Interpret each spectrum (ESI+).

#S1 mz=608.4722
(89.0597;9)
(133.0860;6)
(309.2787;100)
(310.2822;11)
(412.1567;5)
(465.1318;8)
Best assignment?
C32H66NO9+; most likely C32H62O9 as [M+NH4]+. No structure assigned. Likely class: Fatty Acyls. tR 8.5 min.
Peak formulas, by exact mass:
  309.2787 = C20H37O2+
Ranked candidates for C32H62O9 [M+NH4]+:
  CCCCCCCCC=CCCCCCCCC(=O)OCCOCCOCCOCCOCCOCCOCCO (in silico): 0.17
  something else: 0.83

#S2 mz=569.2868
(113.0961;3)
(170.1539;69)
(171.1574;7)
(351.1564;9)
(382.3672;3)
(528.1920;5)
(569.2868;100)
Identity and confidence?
Not annotated. tR 8.5 min.

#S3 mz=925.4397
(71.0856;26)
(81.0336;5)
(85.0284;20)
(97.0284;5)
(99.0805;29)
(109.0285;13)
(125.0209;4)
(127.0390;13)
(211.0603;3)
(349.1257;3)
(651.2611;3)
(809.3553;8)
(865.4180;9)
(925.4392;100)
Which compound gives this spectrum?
C44H70NaO19+; most likely C44H70O19 as [M+Na]+. No structure assigned. tR 8.5 min.
Peak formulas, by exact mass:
  925.4392 = precursor
  865.4180 = C42H66NaO17+ (C2H4O2 lost)
  809.3553 = C38H58NaO17+
  651.2611 = C30H44NaO14+
  349.1257 = C16H22NaO7+
  211.0603 = C10H11O5+
  127.0390 = C6H7O3+
  125.0209 = C4H6NaO3+
  109.0285 = C6H5O2+
  99.0805 = C6H11O+
  97.0284 = C5H5O2+
  85.0284 = C4H5O2+
  81.0336 = C5H5O+
  71.0856 = C5H11+

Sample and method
Species: Alternaria
Instrument: Q Exactive
Method: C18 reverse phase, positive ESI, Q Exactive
Material: fungal culture extract
Time: 3 weeks
Extract: ethyl acetate
Dataset: Chemical and Genetic Fungal Diversity
